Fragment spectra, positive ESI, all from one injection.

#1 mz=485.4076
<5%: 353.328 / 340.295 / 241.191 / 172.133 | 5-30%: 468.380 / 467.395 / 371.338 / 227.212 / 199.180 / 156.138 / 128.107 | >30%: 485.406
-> C26H53N4O4+; most likely C26H52N4O4 as [M+H]+. No structure assigned. Class: Fatty Acyls. Eluted at 298 s.
Annotated peaks: 128.107 C7H14NO+; 156.138 C9H18NO+; 172.133 C9H18NO2+; 199.180 C11H23N2O+; 227.212 C13H27N2O+; 241.191 C13H25N2O2+; 340.295 C19H38N3O2+; 353.328 C20H41N4O+; 371.338 C20H43N4O2+; 467.395 C26H51N4O3+ loss of H2O; 468.380 C26H50N3O4+ loss of NH3; 485.406 C26H53N4O4+ precursor

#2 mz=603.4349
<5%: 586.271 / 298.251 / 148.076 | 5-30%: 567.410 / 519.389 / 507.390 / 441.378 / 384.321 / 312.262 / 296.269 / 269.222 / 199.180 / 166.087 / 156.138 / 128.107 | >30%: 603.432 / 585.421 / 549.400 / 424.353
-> Unknown. Eluted at 299 s.

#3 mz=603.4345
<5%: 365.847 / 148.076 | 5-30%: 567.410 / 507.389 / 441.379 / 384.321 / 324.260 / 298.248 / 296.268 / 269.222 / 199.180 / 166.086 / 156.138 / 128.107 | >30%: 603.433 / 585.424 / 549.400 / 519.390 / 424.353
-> Unknown. Eluted at 299 s.

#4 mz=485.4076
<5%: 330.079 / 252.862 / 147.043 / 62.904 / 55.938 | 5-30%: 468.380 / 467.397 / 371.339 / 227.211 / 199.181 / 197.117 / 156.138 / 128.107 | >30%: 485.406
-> C26H53N4O4+; most likely C26H52N4O4 as [M+H]+. No structure assigned. Class: Fatty Acyls. Eluted at 299 s.
Annotated peaks: 128.107 C7H14NO+; 147.043 C9H7O2+; 156.138 C9H18NO+; 197.117 C11H17O3+; 199.181 C11H23N2O+; 227.211 C13H27N2O+; 371.339 C20H43N4O2+; 467.397 C26H51N4O3+ loss of H2O; 468.380 C26H50N3O4+ loss of NH3; 485.406 C26H53N4O4+ precursor

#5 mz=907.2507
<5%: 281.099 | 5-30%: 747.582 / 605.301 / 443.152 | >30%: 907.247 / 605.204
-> Unassigned. Eluted at 299 s.

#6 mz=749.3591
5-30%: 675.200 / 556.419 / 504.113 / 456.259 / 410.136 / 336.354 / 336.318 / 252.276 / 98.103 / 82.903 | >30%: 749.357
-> No confident match or formula. Eluted at 300 s.

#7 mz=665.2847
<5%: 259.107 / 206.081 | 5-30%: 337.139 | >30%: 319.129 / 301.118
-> No confident match or formula. Eluted at 306 s.

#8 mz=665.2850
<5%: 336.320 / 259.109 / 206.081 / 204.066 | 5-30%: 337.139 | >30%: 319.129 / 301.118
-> Unknown. Eluted at 307 s.

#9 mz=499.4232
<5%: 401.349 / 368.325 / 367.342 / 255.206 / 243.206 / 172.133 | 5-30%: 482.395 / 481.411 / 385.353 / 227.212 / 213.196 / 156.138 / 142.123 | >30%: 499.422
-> C27H55N4O4+; most likely C27H54N4O4 as [M+H]+. No structure assigned. Eluted at 310 s.
Annotated peaks: 142.123 C8H16NO+; 156.138 C9H18NO+; 172.133 C9H18NO2+; 213.196 C12H25N2O+; 227.212 C13H27N2O+; 243.206 C13H27N2O2+; 255.206 C14H27N2O2+; 367.342 C21H43N4O+; 385.353 C21H45N4O2+; 401.349 C21H45N4O3+ loss of C6H10O; 481.411 C27H53N4O3+ loss of H2O; 482.395 C27H52N3O4+ loss of NH3; 499.422 C27H55N4O4+ precursor

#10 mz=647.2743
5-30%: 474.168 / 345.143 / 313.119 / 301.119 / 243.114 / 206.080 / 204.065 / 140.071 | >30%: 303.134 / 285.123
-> Unknown. Eluted at 322 s.

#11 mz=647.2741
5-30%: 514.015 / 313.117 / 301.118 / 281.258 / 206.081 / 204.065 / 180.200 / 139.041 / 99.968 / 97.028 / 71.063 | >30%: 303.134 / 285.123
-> Unknown. Eluted at 323 s.

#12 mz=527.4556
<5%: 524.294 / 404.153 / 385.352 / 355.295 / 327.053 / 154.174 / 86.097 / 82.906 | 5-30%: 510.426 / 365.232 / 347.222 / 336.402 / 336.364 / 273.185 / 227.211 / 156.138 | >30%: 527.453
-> Not annotated. Eluted at 323 s.

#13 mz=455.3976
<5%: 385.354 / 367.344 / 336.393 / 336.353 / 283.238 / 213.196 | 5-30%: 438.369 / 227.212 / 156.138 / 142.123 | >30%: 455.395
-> C25H51N4O3+; most likely C25H50N4O3 as [M+H]+. No structure assigned. Eluted at 323 s.
Annotated peaks: 142.123 C8H16NO+; 156.138 C9H18NO+; 213.196 C12H25N2O+; 227.212 C13H27N2O+; 283.238 C16H31N2O2+; 367.344 C21H43N4O+ loss of C4H8O2; 385.354 C21H45N4O2+ loss of C4H6O; 438.369 C25H48N3O3+ loss of NH3; 455.395 C25H51N4O3+ precursor

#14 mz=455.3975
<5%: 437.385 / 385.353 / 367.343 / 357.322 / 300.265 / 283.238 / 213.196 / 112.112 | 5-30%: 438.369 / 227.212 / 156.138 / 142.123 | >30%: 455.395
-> C25H51N4O3+; most likely C25H50N4O3 as [M+H]+. No structure assigned. Class: Fatty Acyls. Eluted at 324 s.
Annotated peaks: 112.112 C7H14N+; 142.123 C8H16NO+; 156.138 C9H18NO+; 213.196 C12H25N2O+; 227.212 C13H27N2O+; 283.238 C16H31N2O2+; 300.265 C16H34N3O2+; 357.322 C19H41N4O2+ loss of C6H10O; 367.343 C21H43N4O+ loss of C4H8O2; 385.353 C21H45N4O2+ loss of C4H6O; 437.385 C25H49N4O2+ loss of H2O; 438.369 C25H48N3O3+ loss of NH3; 455.395 C25H51N4O3+ precursor

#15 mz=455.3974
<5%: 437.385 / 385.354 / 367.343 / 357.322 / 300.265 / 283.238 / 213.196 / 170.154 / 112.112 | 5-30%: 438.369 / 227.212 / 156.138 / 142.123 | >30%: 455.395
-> C25H51N4O3+; most likely C25H50N4O3 as [M+H]+. No structure assigned. Eluted at 325 s.
Annotated peaks: 112.112 C7H14N+; 142.123 C8H16NO+; 156.138 C9H18NO+; 170.154 C10H20NO+; 213.196 C12H25N2O+; 227.212 C13H27N2O+; 283.238 C16H31N2O2+; 300.265 C16H34N3O2+; 357.322 C19H41N4O2+ loss of C6H10O; 367.343 C21H43N4O+ loss of C4H8O2; 385.354 C21H45N4O2+ loss of C4H6O; 437.385 C25H49N4O2+ loss of H2O; 438.369 C25H48N3O3+ loss of NH3; 455.395 C25H51N4O3+ precursor

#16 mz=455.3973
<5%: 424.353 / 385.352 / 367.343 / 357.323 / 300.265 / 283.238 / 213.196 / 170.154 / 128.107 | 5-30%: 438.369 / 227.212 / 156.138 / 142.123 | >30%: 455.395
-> C25H51N4O3+; most likely C25H50N4O3 as [M+H]+. No structure assigned. Eluted at 326 s.
Annotated peaks: 128.107 C7H14NO+; 142.123 C8H16NO+; 156.138 C9H18NO+; 170.154 C10H20NO+; 213.196 C12H25N2O+; 227.212 C13H27N2O+; 283.238 C16H31N2O2+; 300.265 C16H34N3O2+; 357.323 C19H41N4O2+ loss of C6H10O; 367.343 C21H43N4O+ loss of C4H8O2; 385.352 C21H45N4O2+ loss of C4H6O; 424.353 C24H46N3O3+ loss of CH5N; 438.369 C25H48N3O3+ loss of NH3; 455.395 C25H51N4O3+ precursor

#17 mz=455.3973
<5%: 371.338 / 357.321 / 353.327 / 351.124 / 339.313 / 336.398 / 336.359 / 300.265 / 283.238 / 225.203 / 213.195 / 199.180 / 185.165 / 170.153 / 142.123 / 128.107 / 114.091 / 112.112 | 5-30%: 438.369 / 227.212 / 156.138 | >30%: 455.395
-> C25H51N4O3+; most likely C25H50N4O3 as [M+H]+. No structure assigned. Eluted at 329 s.
Annotated peaks: 112.112 C7H14N+; 114.091 C6H12NO+; 128.107 C7H14NO+; 142.123 C8H16NO+; 156.138 C9H18NO+; 170.153 C10H20NO+; 185.165 C10H21N2O+; 199.180 C11H23N2O+; 227.212 C13H27N2O+; 283.238 C16H31N2O2+; 300.265 C16H34N3O2+; 339.313 C19H39N4O+; 353.327 C20H41N4O+; 357.321 C19H41N4O2+ loss of C6H10O; 371.338 C20H43N4O2+ loss of C5H8O; 438.369 C25H48N3O3+ loss of NH3; 455.395 C25H51N4O3+ precursor

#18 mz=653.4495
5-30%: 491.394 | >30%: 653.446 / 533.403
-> Not annotated. Eluted at 331 s.

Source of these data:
Species: Lathyrus oleraceus
Instrument: Orbitrap Fusion
Setting: botanical garden, adult live plants
Project: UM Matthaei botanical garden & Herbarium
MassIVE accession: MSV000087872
